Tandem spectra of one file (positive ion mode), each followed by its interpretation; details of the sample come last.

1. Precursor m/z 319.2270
MODERATE [5-20%]: 81.0706 [C6H9+] 93.0705 [C7H9+] 105.0704 [C8H9+] 107.0860 [C8H11+] 109.1016 [C8H13+] 119.0858 [C9H11+] 121.1016 [C9H13+] 131.0857 [C10H11+] 133.1015 [C10H13+] 145.1016 [C11H13+] 147.1170 [C11H15+] 159.1170 [C12H15+] 199.1484 [C15H19+]
MAJOR [>20%]: 95.0861 [C7H11+] 255.2109 [C19H27+] 273.2214 [C19H29O+] 301.2162 [C20H29O2+] 319.2267 [C20H31O3+ (precursor)]
Interpretation: The ion is C20H31O3+. Energy setting: 27.5.

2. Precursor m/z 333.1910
MAJOR [>20%]: 69.0344 [C4H5O+] 69.0707 [C5H9+] 71.0500 [C4H7O+] 81.0706 [C6H9+] 85.0291 [C4H5O2+] 91.0548 [C7H7+] 93.0705 [C7H9+] 98.9759 98.9845 105.0705 [C8H9+] 107.0860 [C8H11+] 116.9867 119.0857 [C9H11+] 135.1169 [C10H15+] 147.0804 [C10H11O+] 153.1275 [C10H17O+] 165.1277 [C11H17O+] 315.1805 [C16H27O6+]
Interpretation: Ion C16H29O7+, likely [M+H]+ of C16H28O7; structure open. Energy setting: 27.5.

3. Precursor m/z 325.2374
MODERATE [5-20%]: 55.0551 [C4H7+] 91.0548 [C7H7+]
MAJOR [>20%]: 67.0550 [C5H7+] 69.0707 [C5H9+] 71.0864 [C5H11+] 81.0706 [C6H9+] 93.0704 [C7H9+] 95.0861 [C7H11+] 99.0810 [C6H11O+] 109.0652 [C7H9O+] 109.1016 [C8H13+] 151.1119 [C10H15O+] 155.1067 [C9H15O2+] 165.1277 [C11H17O+] 275.2004 [C18H27O2+] 289.2164 [C19H29O2+] 293.2114 [C18H29O3+] 307.2269 [C19H31O3+]
Interpretation: Ion C19H33O4+, likely [M+H]+ of C19H32O4; structure open. Energy setting: 27.5.

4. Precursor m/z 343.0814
MINOR [<5%]: 79.0549 91.0548 107.0496 137.0234 165.0549 179.0340 [C9H7O4+] 192.0412 203.0340 205.0496
MODERATE [5-20%]: 119.0494 [C8H7O+] 123.0443 [C7H7O2+] 135.0441 [C8H7O2+] 147.0441 [C9H7O2+] 163.0391 [C9H7O3+] 221.0445 [C11H9O5+]
MAJOR [>20%]: 191.0339 [C10H7O4+] 343.0812 [C18H15O7+ (precursor)]
Interpretation: Ion C18H15O7+, likely [M+H]+ of C18H14O7; structure open. Energy setting: 27.5.
Possible structures for C18H14O7 [M+H]+ (probability): O=c1ccc2c(O)cc3c(c2o1)CC(O)C(c1ccc(O)c(O)c1)O3: 0.14; Phyllocoumarin, O=c1ccc2c3c(c(O)cc2o1)CC(O)C(c1ccc(O)c(O)c1)O3: 0.10; none of these: 0.76

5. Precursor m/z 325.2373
MAJOR [>20%]: 55.0551 [C4H7+] 67.0551 [C5H7+] 71.0500 [C4H7O+] 79.0549 [C6H7+] 81.0706 [C6H9+] 91.0548 [C7H7+] 93.0704 [C7H9+] 95.0497 [C6H7O+] 95.0861 [C7H11+] 105.0703 [C8H9+] 107.0860 [C8H11+] 109.1015 [C8H13+] 119.0859 [C9H11+] 133.1013 [C10H13+] 137.0962 [C9H13O+] 145.1012 [C11H13+] 275.2007 [C18H27O2+] 307.2268 [C19H31O3+]
Interpretation: The ion is C19H33O4+. Energy setting: 27.5.

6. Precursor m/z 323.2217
MODERATE [5-20%]: 55.0552 [C4H7+] 67.0550 [C5H7+] 79.0549 [C6H7+] 81.0705 [C6H9+] 91.0548 [C7H7+] 93.0704 [C7H9+] 95.0861 [C7H11+] 105.0703 [C8H9+] 107.0860 [C8H11+] 113.0600 [C6H9O2+] 119.0858 [C9H11+] 121.0651 [C8H9O+] 131.0856 [C10H11+] 133.1015 [C10H13+] 135.0804 [C9H11O+] 175.1117 [C12H15O+] 273.1845 [C18H25O2+]
MAJOR [>20%]: 305.2112 [C19H29O3+]
Interpretation: The ion is C19H31O4+. Energy setting: 27.5.

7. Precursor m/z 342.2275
MODERATE [5-20%]: 55.0187 [C3H3O+] 55.0551 [C4H7+] 95.0496 [C6H7O+] 95.0861 [C7H11+] 109.0652 [C7H9O+]
MAJOR [>20%]: 67.0551 [C5H7+] 69.0707 [C5H9+] 79.0549 [C6H7+] 81.0706 [C6H9+] 91.0548 [C7H7+] 93.0705 [C7H9+] 97.0654 [C6H9O+] 105.0704 [C8H9+] 107.0859 [C8H11+] 109.1016 [C8H13+] 133.1013 [C10H13+] 151.1119 [C10H15O+] 289.1794 [C18H25O3+]
Interpretation: Ion C18H32NO5+, likely [M+NH4]+ of C18H28O5; structure open. Energy setting: 27.5.

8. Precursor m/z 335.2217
MODERATE [5-20%]: 67.0551 [C5H7+] 109.1016 [C8H13+] 119.0859 [C9H11+] 133.1012 [C10H13+] 159.1169 [C12H15+] 173.1328 [C13H17+] 317.2111 [C20H29O3+] 335.2223 [C20H31O4+ (precursor)]
MAJOR [>20%]: 81.0706 [C6H9+] 93.0704 [C7H9+] 95.0861 [C7H11+] 105.0703 [C8H9+] 107.0860 [C8H11+] 145.1013 [C11H13+] 164.0707 253.1953 [C19H25+] 271.2055 [C19H27O+] 299.2006 [C20H27O2+]
Interpretation: The ion is C20H31O4+. Energy setting: 27.5.

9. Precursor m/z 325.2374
MODERATE [5-20%]: 55.0551 [C4H7+] 91.0548 [C7H7+]
MAJOR [>20%]: 67.0550 [C5H7+] 69.0707 [C5H9+] 71.0864 [C5H11+] 81.0706 [C6H9+] 93.0704 [C7H9+] 95.0861 [C7H11+] 99.0810 [C6H11O+] 109.0652 [C7H9O+] 109.1016 [C8H13+] 151.1119 [C10H15O+] 155.1067 [C9H15O2+] 165.1277 [C11H17O+] 275.2004 [C18H27O2+] 289.2164 [C19H29O2+] 293.2114 [C18H29O3+] 307.2269 [C19H31O3+]
Interpretation: Ion C19H33O4+, likely [M+H]+ of C19H32O4; structure open. Energy setting: 27.5.

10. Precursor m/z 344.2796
MAJOR [>20%]: 55.0551 [C4H7+] 67.0551 [C5H7+] 69.0706 [C5H9+] 79.0550 [C6H7+] 81.0706 [C6H9+] 91.0547 [C7H7+] 93.0703 [C7H9+] 95.0861 [C7H11+] 107.0860 [C8H11+] 119.0856 [C9H11+] 121.1013 [C9H13+] 133.1013 [C10H13+] 135.1168 [C10H15+] 139.1121 [C9H15O+] 149.1327 [C11H17+] 159.1169 [C12H15+] 195.1384 277.2163 [C18H29O2+]
Interpretation: Ion C19H38NO4+, likely [M+NH4]+ of C19H34O4; structure open. Energy setting: 27.5.

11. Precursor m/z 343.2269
MAJOR [>20%]: 67.0551 [C5H7+] 79.0550 [C6H7+] 81.0706 [C6H9+] 91.0548 [C7H7+] 93.0705 [C7H9+] 95.0497 [C6H7O+] 95.0861 [C7H11+] 105.0704 [C8H9+] 107.0860 [C8H11+] 117.0702 [C9H9+] 119.0859 [C9H11+] 123.0807 [C8H11O+] 135.0805 [C9H11O+] 145.1013 [C11H13+] 151.0755 [C9H11O2+] 163.1119 [C11H15O+] 221.1538 [C14H21O2+] 343.2270 [C22H31O3+ (precursor)]
Interpretation: The ion is C22H31O3+. Energy setting: 27.5.

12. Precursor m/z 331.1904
MODERATE [5-20%]: 79.0550 [C6H7+] 91.0548 [C7H7+] 93.0704 [C7H9+] 105.0703 [C8H9+] 107.0860 [C8H11+] 135.0805 [C9H11O+] 145.0649 [C10H9O+] 149.0961 [C10H13O+] 159.0808 [C11H11O+] 161.0962 [C11H13O+] 173.0962 [C12H13O+] 179.1066 [C11H15O2+] 295.1695 [C20H23O2+]
MAJOR [>20%]: 98.9847 119.0858 [C9H11+] 147.0805 [C10H11O+] 313.1797 [C20H25O3+] 331.1907 [C20H27O4+ (precursor)]
Interpretation: Ion C20H27O4+, likely [M+H]+ of C20H26O4; structure open. Energy setting: 27.5.
Possible structures for C20H26O4 [M+H]+ (probability): CC12C=CC(=O)C=C1CCC1C2C(O)CC2(C)C(C(=O)O)CCC12: 0.16; CC12C=CC(=O)C=C1CCC1C2CCC2(CO)C(C(=O)O)CCC12: 0.15; CC12C=CC(=O)C=C1CCC1C2C(O)CC2(C)C(O)C(=O)CCC12: 0.10; CC12C=CC(=O)C=C1C(O)(CO)CC1C2CCC2(C)C(=O)CCC12: 0.05; none of these: 0.54

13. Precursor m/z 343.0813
MINOR [<5%]: 79.0549 91.0548 107.0496 [C7H7O+] 165.0548 [C9H9O3+] 179.0338 [C9H7O4+] 205.0496 233.0442
MODERATE [5-20%]: 119.0495 [C8H7O+] 123.0443 [C7H7O2+] 135.0442 [C8H7O2+] 147.0441 [C9H7O2+] 163.0391 [C9H7O3+] 203.0340 [C11H7O4+] 221.0446 [C11H9O5+]
MAJOR [>20%]: 191.0339 [C10H7O4+] 343.0813 [C18H15O7+ (precursor)]
Interpretation: Ion C18H15O7+, likely [M+H]+ of C18H14O7; structure open. Energy setting: 27.5.
Possible structures for C18H14O7 [M+H]+ (probability): O=c1ccc2c(O)cc3c(c2o1)CC(O)C(c1ccc(O)c(O)c1)O3: 0.14; Phyllocoumarin, O=c1ccc2c3c(c(O)cc2o1)CC(O)C(c1ccc(O)c(O)c1)O3: 0.10; none of these: 0.76

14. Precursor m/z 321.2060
MODERATE [5-20%]: 81.0706 [C6H9+] 91.0548 [C7H7+] 93.0704 [C7H9+] 107.0859 [C8H11+] 143.0856 [C11H11+] 225.1638 [C17H21+] 239.1430 [C17H19O+] 239.1790 [C18H23+] 249.1640 [C19H21+] 255.1746 [C18H23O+] 303.1967 [C19H27O3+] 321.2069 [C19H29O4+ (precursor)]
MAJOR [>20%]: 105.0703 [C8H9+] 131.0857 [C10H11+] 133.1011 [C10H13+] 163.0391 [C9H7O3+] 267.1743 [C19H23O+] 285.1848 [C19H25O2+]
Interpretation: The ion is C19H29O4+. Energy setting: 27.5.

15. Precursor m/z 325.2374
MODERATE [5-20%]: 55.0551 [C4H7+] 69.0707 [C5H9+] 79.0549 [C6H7+] 93.0704 [C7H9+] 95.0497 [C6H7O+] 155.1067 [C9H15O2+] 261.2218 [C18H29O+] 275.2009 [C18H27O2+]
MAJOR [>20%]: 67.0551 [C5H7+] 71.0863 [C5H11+] 81.0706 [C6H9+] 95.0861 [C7H11+] 99.0809 [C6H11O+] 109.0652 [C7H9O+] 165.1275 [C11H17O+] 289.2163 [C19H29O2+] 293.2109 [C18H29O3+] 307.2268 [C19H31O3+]
Interpretation: Ion C19H33O4+, likely [M+H]+ of C19H32O4; structure open. Energy setting: 27.5.

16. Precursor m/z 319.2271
MODERATE [5-20%]: 81.0707 [C6H9+] 93.0704 [C7H9+] 95.0861 [C7H11+] 107.0860 [C8H11+] 109.1017 [C8H13+] 119.0860 [C9H11+] 121.1015 [C9H13+] 145.1014 [C11H13+] 147.1171 [C11H15+] 159.1172 [C12H15+] 161.1327 [C12H17+] 173.1327 [C13H17+] 199.1484 [C15H19+]
MAJOR [>20%]: 105.0704 [C8H9+] 255.2110 [C19H27+] 273.2214 [C19H29O+] 301.2164 [C20H29O2+] 319.2270 [C20H31O3+ (precursor)]
Interpretation: The ion is C20H31O3+. Class: Prenol lipids. Energy setting: 27.5.

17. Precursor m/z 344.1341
MINOR [<5%]: 69.0342 [C4H5O+] 97.0290 127.0391 145.0494 180.0862
MODERATE [5-20%]: 85.0291 [C4H5O2+] 91.0548 [C7H7+] 119.0496 [C8H7O+]
MAJOR [>20%]: 147.0442 [C9H7O2+] 165.0549 [C9H9O3+]
Interpretation: Ion C15H22NO8+, likely [M+NH4]+ of C15H18O8; structure open. Energy setting: 27.5.
Possible structures for C15H18O8 [M+NH4]+ (probability): O=C(O)C=Cc1ccc(OC2OC(CO)C(O)C(O)C2O)cc1: 0.30; Coumaroyl Hexoside, O=C(C=Cc1ccc(O)cc1)OC1OC(CO)C(O)C(O)C1O: 0.08; O=C(O)C=Cc1ccccc1OC1OC(CO)C(O)C(O)C1O: 0.05; none of these: 0.57

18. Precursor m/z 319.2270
MODERATE [5-20%]: 91.0549 [C7H7+] 93.0705 [C7H9+] 107.0860 [C8H11+] 119.0859 [C9H11+] 121.1014 [C9H13+] 145.1013 [C11H13+] 147.1170 [C11H15+] 159.1170 [C12H15+] 161.1326 [C12H17+] 173.1328 [C13H17+]
MAJOR [>20%]: 81.0706 [C6H9+] 95.0861 [C7H11+] 105.0704 [C8H9+] 199.1483 [C15H19+] 255.2109 [C19H27+] 273.2213 [C19H29O+] 301.2163 [C20H29O2+] 319.2264 [C20H31O3+ (precursor)]
Interpretation: The ion is C20H31O3+. Energy setting: 27.5.

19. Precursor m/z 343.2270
MODERATE [5-20%]: 67.0551 [C5H7+] 79.0550 [C6H7+] 123.0808 [C8H11O+] 135.0808 [C9H11O+]
MAJOR [>20%]: 81.0707 [C6H9+] 91.0549 [C7H7+] 93.0705 [C7H9+] 95.0498 [C6H7O+] 95.0862 [C7H11+] 105.0704 [C8H9+] 107.0861 [C8H11+] 117.0703 [C9H9+] 119.0859 [C9H11+] 145.1014 [C11H13+] 151.0756 [C9H11O2+] 163.1120 [C11H15O+] 221.1539 [C14H21O2+] 343.2270 [C22H31O3+ (precursor)]
Interpretation: The ion is C22H31O3+. Energy setting: 27.5.

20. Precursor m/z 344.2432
MODERATE [5-20%]: 57.0344 [C3H5O+] 71.0500 [C4H7O+] 81.0343 [C5H5O+] 81.0705 [C6H9+] 91.0548 [C7H7+] 93.0704 [C7H9+] 95.0496 [C6H7O+] 95.0861 [C7H11+] 105.0702 [C8H9+] 107.0862 [C8H11+] 109.0650 [C7H9O+] 119.0861 [C9H11+] 131.0853 [C10H11+]
MAJOR [>20%]: 67.0551 [C5H7+] 69.0707 [C5H9+] 79.0549 [C6H7+] 97.0654 [C6H9O+] 115.0757 [C6H11O2+]
Interpretation: Ion C18H34NO5+, likely [M+NH4]+ of C18H30O5; structure open. Energy setting: 27.5.

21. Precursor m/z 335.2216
MODERATE [5-20%]: 79.0549 [C6H7+] 81.0705 [C6H9+] 95.0860 [C7H11+] 97.1016 [C7H13+] 105.0703 [C8H9+] 107.0859 [C8H11+] 109.1015 [C8H13+] 119.0857 [C9H11+] 135.1170 [C10H15+] 147.1168 [C11H15+] 175.1120 [C12H15O+] 253.1953 [C19H25+] 299.2010 [C20H27O2+]
MAJOR [>20%]: 93.0704 [C7H9+] 121.1014 [C9H13+] 271.2055 [C19H27O+] 289.2162 [C19H29O2+] 335.2216 [C20H31O4+ (precursor)]
Interpretation: Ion C20H31O4+, likely [M+H]+ of C20H30O4; structure open. Energy setting: 27.5.
Possible structures for C20H30O4 [M+H]+ (probability): C=CC1(C)CC(O)C2(CCC3C(C)(C(=O)O)CCCC3(C)C2=O)C1: 0.11; 8alpha-8-Hydroxy-12-oxo-13-abieten-18-oic acid, CC(C)C1=CC2(O)CCC3C(C)(C(=O)O)CCCC3(C)C2CC1=O: 0.05; CC1C(=O)C23CCC4C(C)(C(=O)O)CCCC4(C)C2(O)CCC1C3: 0.04; none of these: 0.80

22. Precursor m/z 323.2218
MODERATE [5-20%]: 67.0551 [C5H7+] 69.0707 [C5H9+] 79.0549 [C6H7+] 81.0706 [C6H9+] 83.0862 [C6H11+] 91.0548 [C7H7+] 93.0704 [C7H9+] 95.0861 [C7H11+] 97.1018 [C7H13+] 105.0703 [C8H9+] 107.0861 [C8H11+] 125.0964 [C8H13O+] 203.1279 [C10H19O4+] 223.1331 [C13H19O3+] 273.1853 [C18H25O2+] 305.2111 [C19H29O3+]
MAJOR [>20%]: 55.0551 [C4H7+] 291.1955 [C18H27O3+]
Interpretation: The ion is C19H31O4+. Energy setting: 27.5.

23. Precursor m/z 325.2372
MAJOR [>20%]: 55.0551 [C4H7+] 67.0551 [C5H7+] 69.0706 [C5H9+] 79.0549 [C6H7+] 81.0705 [C6H9+] 83.0862 [C6H11+] 91.0549 [C7H7+] 93.0704 [C7H9+] 95.0861 [C7H11+] 105.0703 [C8H9+] 107.0859 [C8H11+] 109.1016 [C8H13+] 125.0964 [C8H13O+] 133.1013 [C10H13+] 151.1117 [C10H15O+] 275.2004 [C18H27O2+] 293.2110 [C18H29O3+] 307.2270 [C19H31O3+]
Interpretation: The ion is C19H33O4+. Energy setting: 27.5.

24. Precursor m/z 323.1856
MODERATE [5-20%]: 55.0551 [C4H7+] 67.0551 [C5H7+] 79.0550 [C6H7+] 81.0705 [C6H9+] 91.0548 [C7H7+] 93.0704 [C7H9+] 97.1018 [C7H13+] 109.0652 [C7H9O+] 109.1016 [C8H13+] 123.0806 [C8H11O+] 125.0963 [C8H13O+] 135.0806 [C9H11O+] 189.1120 [C9H17O4+] 287.1645 [C18H23O3+] 323.1872 [C18H27O5+ (precursor)]
MAJOR [>20%]: 149.0598 [C9H9O2+] 173.1175 [C9H17O3+] 305.1750 [C18H25O4+]
Interpretation: The ion is C18H27O5+. Energy setting: 27.5.

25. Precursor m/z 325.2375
MAJOR [>20%]: 55.0551 [C4H7+] 67.0551 [C5H7+] 69.0708 [C5H9+] 70.0408 79.0550 [C6H7+] 81.0706 [C6H9+] 91.0548 [C7H7+] 93.0705 [C7H9+] 95.0498 [C6H7O+] 95.0861 [C7H11+] 105.0704 [C8H9+] 107.0859 [C8H11+] 109.1016 [C8H13+] 119.0859 [C9H11+] 133.1011 [C10H13+] 137.0962 [C9H13O+] 275.2006 [C18H27O2+] 307.2271 [C19H31O3+]
Interpretation: The ion is C19H33O4+. Energy setting: 27.5.

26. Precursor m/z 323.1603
MODERATE [5-20%]: 108.0812 [C7H10N+] 120.0808 [C8H10N+] 124.0757 [C7H10NO+] 142.0864 [C7H12NO2+] 163.0392 [C9H7O3+] 177.0546 [C10H9O3+] 185.0431 226.1105 [C14H14N2O+•] 262.1114
MAJOR [>20%]: 84.0815 [C5H10N+] 136.0758 [C8H10NO+] 164.0715 [C9H10NO2+] 241.1343 [C15H17N2O+] 259.1432 269.1287 [C16H17N2O2+] 287.1387 [C16H19N2O3+] 305.1497 [C16H21N2O4+] 323.1626 [C16H23N2O5+ (precursor)]
Interpretation: Ion C16H23N2O5+, likely [M+H]+ of C16H22N2O5; structure open. Energy setting: 27.5.

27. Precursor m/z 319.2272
MODERATE [5-20%]: 79.0549 [C6H7+] 91.0548 [C7H7+] 109.1016 [C8H13+] 119.0857 [C9H11+] 135.1169 [C10H15+] 173.1327 [C13H17+] 283.2054 [C20H27O+]
MAJOR [>20%]: 81.0705 [C6H9+] 93.0705 [C7H9+] 95.0861 [C7H11+] 105.0703 [C8H9+] 107.0860 [C8H11+] 121.1013 [C9H13+] 147.1170 [C11H15+] 255.2109 [C19H27+] 273.2213 [C19H29O+] 301.2160 [C20H29O2+] 319.2268 [C20H31O3+ (precursor)]
Interpretation: Ion C20H31O3+, likely [M+H]+ of C20H30O3; structure open. Energy setting: 27.5.
Possible structures (probability): Isosteviol, CC12CCC3C(CCC4C(C)(C(=O)O)CCCC34C)(CC1=O)C2 as [M+H]+: 0.12; Steviol, C=C1CC23CCC4C(C)(C(=O)O)CCCC4(C)C2CCC1(O)C3 as [M+H]+: 0.09; C=C1CCC2C(C)(C(=O)O)CCCC2(C)C1CCC(=CCO)CO as [M+H-H2O]+: 0.07; CC(C)C1=CC2(O)CCC3C(C)(C)CCCC34C(=O)OC24CC1 as [M+H]+: 0.05; none of these: 0.67

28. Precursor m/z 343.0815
MINOR [<5%]: 79.0550 81.0706 [C6H9+] 107.0497 116.0169 119.0495 137.0235 [C7H5O3+] 162.0222 170.0272 179.0340 [C9H7O4+] 192.0410
MODERATE [5-20%]: 123.0443 [C7H7O2+] 135.0442 [C8H7O2+] 142.0323 147.0441 [C9H7O2+] 163.0391 [C9H7O3+] 221.0446 [C11H9O5+]
MAJOR [>20%]: 191.0339 [C10H7O4+] 343.0810 [C18H15O7+ (precursor)]
Interpretation: Ion C18H15O7+, likely [M+H]+ of C18H14O7; structure open. Class: Flavonoids. Energy setting: 27.5.
Possible structures for C18H14O7 [M+H]+ (probability): O=c1ccc2c(O)cc3c(c2o1)CC(O)C(c1ccc(O)c(O)c1)O3: 0.14; Phyllocoumarin, O=c1ccc2c3c(c(O)cc2o1)CC(O)C(c1ccc(O)c(O)c1)O3: 0.10; none of these: 0.76

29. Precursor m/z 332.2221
MODERATE [5-20%]: 68.0504 [C4H6N+] 79.0551 [C6H7+] 81.0706 [C6H9+] 82.0656 [C5H8N+] 88.0761 [C4H10NO+] 91.0548 [C7H7+] 93.0705 [C7H9+] 98.0970 [C6H12N+] 98.9848 166.1594 [C11H20N+] 218.1536 [C14H20NO+] 270.2431 332.2223 [C20H30NO3+ (precursor)]
MAJOR [>20%]: 107.0495 [C7H7O+] 110.0968 [C7H12N+] 121.0651 [C8H9O+] 217.1462 [C14H19NO+•] 286.2166 [C19H28NO+]
Interpretation: The ion is C20H30NO3+. Energy setting: 27.5.

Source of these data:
Species named by the depositors: Coffea arabica
MS platform: Q Exactive
Project: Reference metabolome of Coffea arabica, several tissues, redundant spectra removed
